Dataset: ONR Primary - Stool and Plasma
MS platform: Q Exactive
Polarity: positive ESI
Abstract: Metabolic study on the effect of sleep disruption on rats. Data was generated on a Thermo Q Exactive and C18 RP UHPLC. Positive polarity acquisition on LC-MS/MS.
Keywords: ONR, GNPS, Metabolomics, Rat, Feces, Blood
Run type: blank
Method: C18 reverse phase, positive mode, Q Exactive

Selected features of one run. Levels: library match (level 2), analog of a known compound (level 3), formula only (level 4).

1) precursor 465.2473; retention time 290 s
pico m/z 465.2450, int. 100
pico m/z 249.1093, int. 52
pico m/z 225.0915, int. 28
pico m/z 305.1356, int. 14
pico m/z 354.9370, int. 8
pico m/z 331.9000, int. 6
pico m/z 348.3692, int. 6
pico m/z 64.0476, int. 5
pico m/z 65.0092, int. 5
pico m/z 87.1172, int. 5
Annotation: No confident match or formula.

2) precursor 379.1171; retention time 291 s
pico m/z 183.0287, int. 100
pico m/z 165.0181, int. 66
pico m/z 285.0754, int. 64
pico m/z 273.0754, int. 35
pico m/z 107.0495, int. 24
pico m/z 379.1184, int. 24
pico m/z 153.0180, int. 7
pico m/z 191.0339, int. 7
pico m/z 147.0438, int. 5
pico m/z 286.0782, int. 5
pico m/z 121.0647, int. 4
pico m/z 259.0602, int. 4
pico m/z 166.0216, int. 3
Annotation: Ion C22H19O6+, likely [M+H]+ of C22H18O6; structure open. Class: Diarylheptanoids.
Peak formulas, by exact mass: 379.1184 = precursor; 191.0339 = C10H7O4+; 183.0287 = C8H7O5+; 165.0181 = C8H5O4+; 153.0180 = C7H5O4+; 147.0438 = C9H7O2+; 121.0647 = C8H9O+; 107.0495 = C7H7O+
Ranked candidates for C22H18O6 [M+H]+: Phelligrin A, O=C1CC(c2ccc(O)cc2)Oc2cc(O)c(Cc3ccccc3O)c(O)c21, p=0.13; O=C1CC(c2ccc(O)cc2)Oc2c(Cc3ccccc3O)c(O)cc(O)c21 (in silico), p=0.04; other, p=0.83

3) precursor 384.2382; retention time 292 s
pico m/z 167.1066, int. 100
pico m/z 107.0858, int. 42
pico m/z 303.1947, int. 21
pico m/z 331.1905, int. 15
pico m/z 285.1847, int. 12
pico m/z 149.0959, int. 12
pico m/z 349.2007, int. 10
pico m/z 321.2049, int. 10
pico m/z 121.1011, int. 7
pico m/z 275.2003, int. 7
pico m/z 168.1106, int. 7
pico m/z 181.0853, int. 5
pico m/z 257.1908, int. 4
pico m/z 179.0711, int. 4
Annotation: Ion C20H34NO6+, likely [M+NH4]+ of C20H30O6; structure open. Class: Prenol lipids.
Peak formulas, by exact mass: 331.1905 = C20H27O4+ (loss of 2 H2O + NH3); 285.1847 = C19H25O2+ (loss of CH9NO4); 275.2003 = C18H27O2+; 257.1908 = C18H25O+; 179.0711 = C10H11O3+; 167.1066 = C10H15O2+; 149.0959 = C10H13O+; 121.1011 = C9H13+; 107.0858 = C8H11+

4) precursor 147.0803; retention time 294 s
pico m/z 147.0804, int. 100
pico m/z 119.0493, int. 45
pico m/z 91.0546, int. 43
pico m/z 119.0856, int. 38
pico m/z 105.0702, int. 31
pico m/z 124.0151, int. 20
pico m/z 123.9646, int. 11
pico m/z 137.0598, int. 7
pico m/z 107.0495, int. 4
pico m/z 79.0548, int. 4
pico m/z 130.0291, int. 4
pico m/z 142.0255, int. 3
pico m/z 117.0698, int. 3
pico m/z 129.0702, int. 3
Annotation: Ion formula C10H11O+; adduct and structure open. Class: Benzene and substituted derivatives.
Peak formulas, by exact mass: 147.0804 = precursor; 129.0702 = C10H9+ (loss of H2O); 119.0856 = C9H11+ (loss of CO); 119.0493 = C8H7O+ (loss of C2H4); 117.0698 = C9H9+ (loss of CH2O); 107.0495 = C7H7O+ (loss of C3H4); 105.0702 = C8H9+ (loss of C2H2O); 91.0546 = C7H7+ (loss of C3H4O); 79.0548 = C6H7+ (loss of C4H4O)
Ranked candidates: 2-Methyl-3-phenyl-2-propenal, CC(C=O)=Cc1ccccc1 as [M+H]+, p=0.30; 5-(cyclopenten-1-yl)-4-hydroxycyclopent-2-en-1-one, O=C1C=CC(O)C1C1=CCCC1 as [M+H-H2O]+, p=0.08; 2-phenylbut-3-enal, C=CC(C=O)c1ccccc1 as [M+H]+, p=0.05; other, p=0.57

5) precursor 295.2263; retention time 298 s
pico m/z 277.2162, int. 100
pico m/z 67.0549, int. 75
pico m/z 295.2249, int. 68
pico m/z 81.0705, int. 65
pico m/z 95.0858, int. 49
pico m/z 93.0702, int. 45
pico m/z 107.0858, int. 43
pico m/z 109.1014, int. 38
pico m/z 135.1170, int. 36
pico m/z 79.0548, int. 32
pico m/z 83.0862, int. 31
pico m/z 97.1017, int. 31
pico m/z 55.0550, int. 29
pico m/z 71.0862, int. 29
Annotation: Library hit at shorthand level: FA 18:3;O | C18H30O3 | [M+H]+. Belongs to fatty acid.
Peak formulas, by exact mass: 295.2249 = precursor; 277.2162 = C18H29O2+ (loss of H2O); 135.1170 = C10H15+; 109.1014 = C8H13+; 107.0858 = C8H11+; 97.1017 = C7H13+; 95.0858 = C7H11+; 93.0702 = C7H9+; 83.0862 = C6H11+; 81.0705 = C6H9+; 79.0548 = C6H7+; 71.0862 = C5H11+; 67.0549 = C5H7+; 55.0550 = C4H7+

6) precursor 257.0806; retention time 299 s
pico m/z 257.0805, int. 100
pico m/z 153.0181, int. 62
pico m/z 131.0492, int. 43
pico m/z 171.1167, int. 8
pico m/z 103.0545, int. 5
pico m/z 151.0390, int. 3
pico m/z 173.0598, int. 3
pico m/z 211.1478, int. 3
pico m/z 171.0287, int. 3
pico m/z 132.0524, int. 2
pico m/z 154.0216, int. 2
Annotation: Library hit: Pinocembrin; C15H12O4; [M+H]+; c12cc(O)cc(O)c1C(=O)CC(c1ccccc1)O2. Belongs to Phenylpropanoids and polyketides / Flavonoids.
Peak formulas, by exact mass: 257.0805 = precursor; 173.0598 = C11H9O2+ (loss of C4H4O2); 153.0181 = C7H5O4+; 151.0390 = C8H7O3+; 131.0492 = C9H7O+; 103.0545 = C8H7+

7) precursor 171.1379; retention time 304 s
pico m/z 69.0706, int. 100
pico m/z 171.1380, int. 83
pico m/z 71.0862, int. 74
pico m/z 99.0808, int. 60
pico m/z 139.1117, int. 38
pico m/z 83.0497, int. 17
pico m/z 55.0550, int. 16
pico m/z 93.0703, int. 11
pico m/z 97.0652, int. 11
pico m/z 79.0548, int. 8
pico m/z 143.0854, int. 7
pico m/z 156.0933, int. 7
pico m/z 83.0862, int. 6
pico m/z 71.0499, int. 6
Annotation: Ion formula C10H19O2+; adduct and structure open.
Peak formulas, by exact mass: 171.1380 = precursor; 139.1117 = C9H15O+ (loss of CH4O); 99.0808 = C6H11O+ (loss of C4H8O); 97.0652 = C6H9O+ (loss of C4H10O); 93.0703 = C7H9+ (loss of C3H10O2); 83.0862 = C6H11+ (loss of C4H8O2); 83.0497 = C5H7O+ (loss of C5H12O); 79.0548 = C6H7+ (loss of C4H12O2); 71.0862 = C5H11+; 71.0499 = C4H7O+; 69.0706 = C5H9+; 55.0550 = C4H7+

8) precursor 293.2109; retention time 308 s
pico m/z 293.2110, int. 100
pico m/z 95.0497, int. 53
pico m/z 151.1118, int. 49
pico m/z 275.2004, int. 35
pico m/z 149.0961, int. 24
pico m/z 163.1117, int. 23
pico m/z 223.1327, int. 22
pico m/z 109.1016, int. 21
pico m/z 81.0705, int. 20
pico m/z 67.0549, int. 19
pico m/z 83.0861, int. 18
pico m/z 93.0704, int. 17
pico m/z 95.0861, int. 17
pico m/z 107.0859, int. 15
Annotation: Ion formula C18H29O3+; adduct and structure open. Class: Fatty Acyls.
Peak formulas, by exact mass: 293.2110 = precursor; 275.2004 = C18H27O2+ (loss of H2O); 223.1327 = C13H19O3+ (loss of C5H10); 163.1117 = C11H15O+; 151.1118 = C10H15O+; 149.0961 = C10H13O+; 109.1016 = C8H13+; 107.0859 = C8H11+; 95.0861 = C7H11+; 95.0497 = C6H7O+; 93.0704 = C7H9+; 83.0861 = C6H11+; 81.0705 = C6H9+; 67.0549 = C5H7+

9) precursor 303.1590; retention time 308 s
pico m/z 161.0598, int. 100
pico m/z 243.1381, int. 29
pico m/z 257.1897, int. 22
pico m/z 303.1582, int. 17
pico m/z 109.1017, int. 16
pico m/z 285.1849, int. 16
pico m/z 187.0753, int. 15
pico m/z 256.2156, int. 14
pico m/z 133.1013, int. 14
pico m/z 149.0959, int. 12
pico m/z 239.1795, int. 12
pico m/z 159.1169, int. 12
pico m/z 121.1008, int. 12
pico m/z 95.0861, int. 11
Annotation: Ion formula C18H23O4+; adduct and structure open.
Peak formulas, by exact mass: 303.1582 = precursor; 243.1381 = C16H19O2+ (loss of C2H4O2); 187.0753 = C12H11O2+; 161.0598 = C10H9O2+; 159.1169 = C12H15+; 149.0959 = C10H13O+; 133.1013 = C10H13+; 121.1008 = C9H13+; 109.1017 = C8H13+; 95.0861 = C7H11+

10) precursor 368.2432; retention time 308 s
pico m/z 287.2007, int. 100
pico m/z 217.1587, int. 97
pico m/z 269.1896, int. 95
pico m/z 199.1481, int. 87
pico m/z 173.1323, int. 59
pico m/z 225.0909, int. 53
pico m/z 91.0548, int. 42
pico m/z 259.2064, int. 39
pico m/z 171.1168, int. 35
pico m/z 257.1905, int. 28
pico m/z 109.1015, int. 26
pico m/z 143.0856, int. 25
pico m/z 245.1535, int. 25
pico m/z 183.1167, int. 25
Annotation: Ion C20H34NO5+, likely [M+NH4]+ of C20H30O5; structure open.
Peak formulas, by exact mass: 287.2007 = C19H27O2+ (loss of CH7NO3); 259.2064 = C18H27O+; 257.1905 = C18H25O+; 217.1587 = C15H21O+; 199.1481 = C15H19+; 183.1167 = C14H15+; 173.1323 = C13H17+; 171.1168 = C13H15+; 143.0856 = C11H11+; 109.1015 = C8H13+; 91.0548 = C7H7+

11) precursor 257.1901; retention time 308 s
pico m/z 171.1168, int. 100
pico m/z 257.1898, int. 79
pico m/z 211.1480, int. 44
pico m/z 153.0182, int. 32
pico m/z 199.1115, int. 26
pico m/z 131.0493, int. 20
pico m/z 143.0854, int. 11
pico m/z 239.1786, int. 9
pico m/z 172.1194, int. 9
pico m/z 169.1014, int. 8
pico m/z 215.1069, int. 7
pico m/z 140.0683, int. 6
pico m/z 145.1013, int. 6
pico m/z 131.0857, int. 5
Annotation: Ion formula C18H25O+; adduct and structure open.
Peak formulas, by exact mass: 257.1898 = precursor; 211.1480 = C16H19+ (loss of C2H6O); 199.1115 = C14H15O+ (loss of C4H10); 171.1168 = C13H15+ (loss of C5H10O); 169.1014 = C13H13+ (loss of C5H12O); 145.1013 = C11H13+; 143.0854 = C11H11+; 131.0857 = C10H11+; 131.0493 = C9H7O+

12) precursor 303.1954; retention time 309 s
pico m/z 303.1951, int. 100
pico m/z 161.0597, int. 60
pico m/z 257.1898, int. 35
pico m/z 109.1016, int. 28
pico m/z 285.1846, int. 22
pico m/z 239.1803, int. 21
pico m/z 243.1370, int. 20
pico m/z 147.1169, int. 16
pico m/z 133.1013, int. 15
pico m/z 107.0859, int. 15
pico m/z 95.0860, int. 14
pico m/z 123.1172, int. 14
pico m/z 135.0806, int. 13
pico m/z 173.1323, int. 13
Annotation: Ion formula C19H27O3+; adduct and structure open.
Peak formulas, by exact mass: 303.1951 = precursor; 257.1898 = C18H25O+ (loss of CH2O2); 239.1803 = C18H23+ (loss of CH2O2 + H2O); 173.1323 = C13H17+; 161.0597 = C10H9O2+; 147.1169 = C11H15+; 135.0806 = C9H11O+; 133.1013 = C10H13+; 123.1172 = C9H15+; 109.1016 = C8H13+; 107.0859 = C8H11+; 95.0860 = C7H11+

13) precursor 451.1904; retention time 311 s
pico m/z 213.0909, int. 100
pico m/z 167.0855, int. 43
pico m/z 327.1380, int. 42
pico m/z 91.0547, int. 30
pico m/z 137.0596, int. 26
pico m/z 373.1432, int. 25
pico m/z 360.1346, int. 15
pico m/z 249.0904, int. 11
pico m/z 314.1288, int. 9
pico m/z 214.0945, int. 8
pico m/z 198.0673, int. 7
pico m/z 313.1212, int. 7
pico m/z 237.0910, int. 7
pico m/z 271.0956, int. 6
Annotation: Not annotated.

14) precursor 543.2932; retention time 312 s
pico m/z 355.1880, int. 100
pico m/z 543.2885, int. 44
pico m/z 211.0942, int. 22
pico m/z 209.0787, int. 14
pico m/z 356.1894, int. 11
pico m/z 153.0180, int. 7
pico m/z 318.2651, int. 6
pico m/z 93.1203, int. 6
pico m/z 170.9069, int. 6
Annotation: Ion C29H44NaO8+, likely [M+Na]+ of C29H44O8; structure open.
Peak formulas, by exact mass: 543.2885 = precursor; 355.1880 = C20H28NaO4+; 211.0942 = C9H16NaO4+; 209.0787 = C9H14NaO4+; 153.0180 = C7H5O4+

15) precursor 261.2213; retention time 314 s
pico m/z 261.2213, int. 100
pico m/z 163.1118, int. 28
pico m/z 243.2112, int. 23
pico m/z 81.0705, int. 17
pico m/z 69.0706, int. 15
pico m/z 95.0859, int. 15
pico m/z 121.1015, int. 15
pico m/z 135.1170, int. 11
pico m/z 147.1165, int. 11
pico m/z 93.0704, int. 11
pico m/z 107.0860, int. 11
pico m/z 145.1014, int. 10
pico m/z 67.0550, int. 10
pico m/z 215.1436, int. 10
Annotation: Ion formula C18H29O+; adduct and structure open.
Peak formulas, by exact mass: 261.2213 = precursor; 243.2112 = C18H27+ (loss of H2O); 163.1118 = C11H15O+ (loss of C7H14); 147.1165 = C11H15+; 145.1014 = C11H13+; 135.1170 = C10H15+; 121.1015 = C9H13+; 107.0860 = C8H11+; 95.0859 = C7H11+; 93.0704 = C7H9+; 81.0705 = C6H9+; 69.0706 = C5H9+; 67.0550 = C5H7+

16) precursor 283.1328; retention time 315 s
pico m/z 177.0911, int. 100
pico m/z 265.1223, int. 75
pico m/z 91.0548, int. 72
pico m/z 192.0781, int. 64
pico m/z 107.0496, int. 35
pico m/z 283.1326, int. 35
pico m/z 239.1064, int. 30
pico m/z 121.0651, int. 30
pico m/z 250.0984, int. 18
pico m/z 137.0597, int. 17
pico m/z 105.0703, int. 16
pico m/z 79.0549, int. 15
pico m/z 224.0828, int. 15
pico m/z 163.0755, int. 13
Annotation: Ion formula C18H19O3+; adduct and structure open.
Peak formulas, by exact mass: 283.1326 = precursor; 265.1223 = C18H17O2+ (loss of H2O); 239.1064 = C16H15O2+ (loss of C2H4O); 224.0828 = C15H12O2+•; 192.0781 = C11H12O3+•; 177.0911 = C11H13O2+; 163.0755 = C10H11O2+; 137.0597 = C8H9O2+; 121.0651 = C8H9O+; 107.0496 = C7H7O+; 105.0703 = C8H9+; 91.0548 = C7H7+; 79.0549 = C6H7+

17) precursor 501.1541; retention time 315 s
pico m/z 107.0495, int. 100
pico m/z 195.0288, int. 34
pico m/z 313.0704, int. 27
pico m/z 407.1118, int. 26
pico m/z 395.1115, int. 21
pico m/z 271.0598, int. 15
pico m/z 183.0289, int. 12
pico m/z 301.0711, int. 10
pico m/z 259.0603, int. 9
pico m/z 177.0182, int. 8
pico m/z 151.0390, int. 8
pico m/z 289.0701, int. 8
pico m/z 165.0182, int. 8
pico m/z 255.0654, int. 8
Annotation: Ion C29H25O8+, likely [M+H]+ of C29H24O8; structure open. Class: Diarylheptanoids.
Peak formulas, by exact mass: 313.0704 = C17H13O6+; 301.0711 = C16H13O6+; 271.0598 = C15H11O5+; 259.0603 = C14H11O5+; 255.0654 = C15H11O4+; 195.0288 = C9H7O5+; 183.0289 = C8H7O5+; 177.0182 = C9H5O4+; 165.0182 = C8H5O4+; 151.0390 = C8H7O3+; 107.0495 = C7H7O+
Ranked candidates for C29H24O8 [M+H]+: gericudranin D, O=C1c2c(O)c(Cc3ccc(O)cc3)c(O)c(Cc3ccc(O)cc3)c2OC(c2ccc(O)cc2)C1O, p=0.13; other, p=0.87

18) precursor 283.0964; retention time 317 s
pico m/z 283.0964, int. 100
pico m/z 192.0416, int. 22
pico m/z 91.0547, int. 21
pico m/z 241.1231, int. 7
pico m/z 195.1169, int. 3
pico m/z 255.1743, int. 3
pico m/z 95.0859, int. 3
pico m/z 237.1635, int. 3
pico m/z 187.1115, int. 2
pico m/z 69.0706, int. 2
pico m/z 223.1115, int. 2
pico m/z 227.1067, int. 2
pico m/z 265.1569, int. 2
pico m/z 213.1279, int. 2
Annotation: Ion C17H15O4+, likely [M+H]+ of C17H14O4; structure open.
Peak formulas, by exact mass: 283.0964 = precursor; 227.1067 = C15H15O2+ (loss of C2O2); 195.1169 = C15H15+ (loss of C2O4); 192.0416 = C10H8O4+•; 91.0547 = C7H7+; 69.0706 = C5H9+
Ranked candidates for C17H14O4 [M+H]+: 5,8-Dihydroxy-2-(2-phenylethyl)chromone, O=c1cc(CCc2ccccc2)oc2c(O)ccc(O)c12, p=0.10; 6,8-dihydroxy-2-(2-phenylethyl)chromen-4-one, O=c1cc(CCc2ccccc2)oc2c(O)cc(O)cc12, p=0.04; other, p=0.86

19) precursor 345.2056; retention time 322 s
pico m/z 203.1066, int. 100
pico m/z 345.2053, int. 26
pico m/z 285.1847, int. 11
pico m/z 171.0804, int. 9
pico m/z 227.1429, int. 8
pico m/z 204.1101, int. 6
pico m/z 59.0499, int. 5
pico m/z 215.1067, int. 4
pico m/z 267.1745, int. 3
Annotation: Ion C21H29O4+, likely [M+H]+ of C21H28O4; structure open. Class: Prenol lipids.
Peak formulas, by exact mass: 345.2053 = precursor; 285.1847 = C19H25O2+ (loss of C2H4O2); 227.1429 = C16H19O+; 203.1066 = C13H15O2+; 171.0804 = C12H11O+; 59.0499 = C3H7O+
Ranked candidates for C21H28O4 [M+H]+: Methyl 15-hydroxy-7-oxodehydroabietate, COC(=O)C1(C)CCCC2(C)c3ccc(C(C)(C)O)cc3C(=O)CC12, p=0.38; COC(=O)C1(C)CCCC2(C)c3cc(OC)c(C(C)=O)cc3CCC12, p=0.27; COC(=O)C1(C)CCCC2(C)c3cc(O)c(C(C)C)cc3C(=O)CC12, p=0.05; other, p=0.30

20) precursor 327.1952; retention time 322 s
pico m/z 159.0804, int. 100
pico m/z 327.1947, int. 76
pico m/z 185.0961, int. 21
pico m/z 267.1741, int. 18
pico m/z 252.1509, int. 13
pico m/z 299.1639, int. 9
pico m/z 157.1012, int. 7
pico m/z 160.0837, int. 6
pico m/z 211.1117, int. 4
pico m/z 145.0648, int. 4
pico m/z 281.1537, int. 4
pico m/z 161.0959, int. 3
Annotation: Ion formula C21H27O3+; adduct and structure open.
Peak formulas, by exact mass: 327.1947 = precursor; 299.1639 = C19H23O3+ (loss of C2H4); 267.1741 = C19H23O+ (loss of C2H4O2); 252.1509 = C18H20O+•; 211.1117 = C15H15O+; 185.0961 = C13H13O+; 159.0804 = C11H11O+; 157.1012 = C12H13+

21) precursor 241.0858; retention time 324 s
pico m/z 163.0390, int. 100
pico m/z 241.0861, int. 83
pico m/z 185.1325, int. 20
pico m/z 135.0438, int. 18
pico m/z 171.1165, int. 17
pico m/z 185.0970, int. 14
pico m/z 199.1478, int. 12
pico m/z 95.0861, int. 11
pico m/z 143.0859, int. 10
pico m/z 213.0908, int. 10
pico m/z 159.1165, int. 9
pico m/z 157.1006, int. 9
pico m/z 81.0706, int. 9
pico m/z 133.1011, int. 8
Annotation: Ion formula C15H13O3+; adduct and structure open. May be an in-source fragment.
Peak formulas, by exact mass: 241.0861 = precursor; 213.0908 = C14H13O2+ (loss of CO); 185.0970 = C13H13O+ (loss of C2O2); 163.0390 = C9H7O3+ (loss of C6H6); 143.0859 = C11H11+ (loss of C4H2O3); 135.0438 = C8H7O2+

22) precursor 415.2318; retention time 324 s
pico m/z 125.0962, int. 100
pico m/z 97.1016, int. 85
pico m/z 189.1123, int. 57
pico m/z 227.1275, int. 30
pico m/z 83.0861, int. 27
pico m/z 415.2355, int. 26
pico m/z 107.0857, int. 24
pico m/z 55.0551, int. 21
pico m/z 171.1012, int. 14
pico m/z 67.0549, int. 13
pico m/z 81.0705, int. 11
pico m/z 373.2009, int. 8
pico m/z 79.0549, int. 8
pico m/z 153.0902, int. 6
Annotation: Ion formula C21H35O8+; adduct and structure open.
Peak formulas, by exact mass: 415.2355 = precursor; 227.1275 = C12H19O4+; 189.1123 = C9H17O4+; 171.1012 = C9H15O3+; 125.0962 = C8H13O+; 107.0857 = C8H11+; 97.1016 = C7H13+; 83.0861 = C6H11+; 81.0705 = C6H9+; 79.0549 = C6H7+; 67.0549 = C5H7+; 55.0551 = C4H7+

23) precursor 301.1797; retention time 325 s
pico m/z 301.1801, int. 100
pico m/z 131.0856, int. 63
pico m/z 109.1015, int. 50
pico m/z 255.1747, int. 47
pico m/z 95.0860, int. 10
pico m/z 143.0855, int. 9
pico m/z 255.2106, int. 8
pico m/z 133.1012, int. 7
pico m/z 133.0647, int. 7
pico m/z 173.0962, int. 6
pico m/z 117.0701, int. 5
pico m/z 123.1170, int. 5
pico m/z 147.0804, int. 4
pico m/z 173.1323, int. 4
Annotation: Ion formula C19H25O3+; adduct and structure open. Class: Prenol lipids.
Peak formulas, by exact mass: 301.1801 = precursor; 255.1747 = C18H23O+ (loss of CH2O2); 173.1323 = C13H17+; 173.0962 = C12H13O+; 147.0804 = C10H11O+; 143.0855 = C11H11+; 133.1012 = C10H13+; 133.0647 = C9H9O+; 131.0856 = C10H11+; 123.1170 = C9H15+; 117.0701 = C9H9+; 109.1015 = C8H13+; 95.0860 = C7H11+

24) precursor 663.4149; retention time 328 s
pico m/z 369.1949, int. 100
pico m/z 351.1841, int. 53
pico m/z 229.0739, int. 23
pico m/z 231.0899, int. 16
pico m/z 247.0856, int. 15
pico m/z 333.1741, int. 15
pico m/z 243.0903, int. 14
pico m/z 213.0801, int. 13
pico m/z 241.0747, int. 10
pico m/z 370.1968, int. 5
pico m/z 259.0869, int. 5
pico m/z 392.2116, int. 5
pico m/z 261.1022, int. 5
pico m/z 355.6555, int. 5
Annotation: Unknown.

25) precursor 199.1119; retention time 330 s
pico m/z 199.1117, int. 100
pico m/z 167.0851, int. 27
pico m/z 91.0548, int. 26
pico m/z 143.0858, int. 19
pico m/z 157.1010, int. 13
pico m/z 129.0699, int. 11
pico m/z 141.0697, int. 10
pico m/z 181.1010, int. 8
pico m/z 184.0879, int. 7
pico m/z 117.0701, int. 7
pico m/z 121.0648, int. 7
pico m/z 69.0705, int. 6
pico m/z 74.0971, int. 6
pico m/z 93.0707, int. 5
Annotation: Ion formula C14H15O+; adduct and structure open.
Peak formulas, by exact mass: 199.1117 = precursor; 184.0879 = C13H12O+•; 181.1010 = C14H13+ (loss of H2O); 167.0851 = C13H11+ (loss of CH4O); 157.1010 = C12H13+ (loss of C2H2O); 143.0858 = C11H11+ (loss of C3H4O); 141.0697 = C11H9+ (loss of C3H6O); 129.0699 = C10H9+ (loss of C4H6O); 121.0648 = C8H9O+ (loss of C6H6); 117.0701 = C9H9+ (loss of C5H6O); 93.0707 = C7H9+; 91.0548 = C7H7+; 69.0705 = C5H9+

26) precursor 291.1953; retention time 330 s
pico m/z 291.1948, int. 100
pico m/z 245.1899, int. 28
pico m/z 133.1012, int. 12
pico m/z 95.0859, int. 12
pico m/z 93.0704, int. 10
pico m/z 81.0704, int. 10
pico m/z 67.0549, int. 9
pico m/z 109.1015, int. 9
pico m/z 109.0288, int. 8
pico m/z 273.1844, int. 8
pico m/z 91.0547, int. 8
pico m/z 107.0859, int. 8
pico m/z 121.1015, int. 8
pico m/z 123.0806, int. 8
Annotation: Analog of FA 18:4; mass difference +13.9793, +O -H2. Likely C18H26O3, observed as [M+H]+. The link is tentative.
Peak formulas, by exact mass: 291.1948 = precursor; 133.1012 = C10H13+; 123.0806 = C8H11O+; 121.1015 = C9H13+; 109.1015 = C8H13+; 109.0288 = C6H5O2+; 107.0859 = C8H11+; 95.0859 = C7H11+; 93.0704 = C7H9+; 91.0547 = C7H7+; 81.0704 = C6H9+; 67.0549 = C5H7+

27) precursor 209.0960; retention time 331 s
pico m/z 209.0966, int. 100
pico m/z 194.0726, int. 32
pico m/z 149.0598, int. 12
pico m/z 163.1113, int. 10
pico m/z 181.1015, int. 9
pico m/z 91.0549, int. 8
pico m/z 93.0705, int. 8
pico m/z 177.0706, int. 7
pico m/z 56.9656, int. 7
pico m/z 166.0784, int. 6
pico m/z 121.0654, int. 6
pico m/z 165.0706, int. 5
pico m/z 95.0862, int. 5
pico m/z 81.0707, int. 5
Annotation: Ion formula C15H13O+; adduct and structure open.
Peak formulas, by exact mass: 209.0966 = precursor; 194.0726 = C14H10O+•; 181.1015 = C14H13+ (loss of CO); 177.0706 = C14H9+ (loss of CH4O); 166.0784 = C13H10+•; 165.0706 = C13H9+ (loss of C2H4O); 121.0654 = C8H9O+ (loss of C7H4); 93.0705 = C7H9+; 91.0549 = C7H7+

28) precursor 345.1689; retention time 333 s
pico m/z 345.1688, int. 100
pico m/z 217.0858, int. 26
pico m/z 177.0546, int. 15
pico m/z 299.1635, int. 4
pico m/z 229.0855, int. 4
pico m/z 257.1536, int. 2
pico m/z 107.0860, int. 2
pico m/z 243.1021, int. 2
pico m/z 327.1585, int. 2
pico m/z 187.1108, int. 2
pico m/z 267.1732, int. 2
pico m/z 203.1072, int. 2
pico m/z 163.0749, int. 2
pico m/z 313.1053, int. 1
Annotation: Ion C20H25O5+, likely [M+H]+ of C20H24O5; structure open. Class: Prenol lipids.
Peak formulas, by exact mass: 345.1688 = precursor; 257.1536 = C17H21O2+ (loss of C3H4O3); 243.1021 = C15H15O3+; 217.0858 = C13H13O3+; 203.1072 = C13H15O2+; 177.0546 = C10H9O3+; 163.0749 = C10H11O2+; 107.0860 = C8H11+

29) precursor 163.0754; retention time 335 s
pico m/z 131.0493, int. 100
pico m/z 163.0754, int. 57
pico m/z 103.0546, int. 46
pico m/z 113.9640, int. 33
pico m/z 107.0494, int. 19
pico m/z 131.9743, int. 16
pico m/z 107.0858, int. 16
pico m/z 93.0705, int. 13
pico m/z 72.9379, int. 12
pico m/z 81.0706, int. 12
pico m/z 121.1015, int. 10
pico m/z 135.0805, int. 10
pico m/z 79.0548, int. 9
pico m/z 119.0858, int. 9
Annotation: Ion formula C10H11O2+; adduct and structure open.
Peak formulas, by exact mass: 163.0754 = precursor; 135.0805 = C9H11O+ (loss of CO); 131.0493 = C9H7O+ (loss of CH4O); 119.0858 = C9H11+ (loss of CO2); 107.0858 = C8H11+ (loss of C2O2); 107.0494 = C7H7O+ (loss of C3H4O); 103.0546 = C8H7+ (loss of C2H4O2); 93.0705 = C7H9+ (loss of C3H2O2); 81.0706 = C6H9+ (loss of C4H2O2); 79.0548 = C6H7+ (loss of C4H4O2)

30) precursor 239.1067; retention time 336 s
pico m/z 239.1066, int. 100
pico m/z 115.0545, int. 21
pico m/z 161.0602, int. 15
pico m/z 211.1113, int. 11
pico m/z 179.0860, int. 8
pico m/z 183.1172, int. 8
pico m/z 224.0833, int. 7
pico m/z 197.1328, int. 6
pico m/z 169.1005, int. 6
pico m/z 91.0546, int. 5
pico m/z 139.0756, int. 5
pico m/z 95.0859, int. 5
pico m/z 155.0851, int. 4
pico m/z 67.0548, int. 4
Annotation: Ion formula C16H15O2+; adduct and structure open.
Peak formulas, by exact mass: 239.1066 = precursor; 224.0833 = C15H12O2+•; 183.1172 = C14H15+ (loss of C2O2); 179.0860 = C14H11+ (loss of C2H4O2); 161.0602 = C10H9O2+ (loss of C6H6); 155.0851 = C12H11+ (loss of C4H4O2); 139.0756 = C8H11O2+; 115.0545 = C9H7+; 91.0546 = C7H7+; 67.0548 = C5H7+
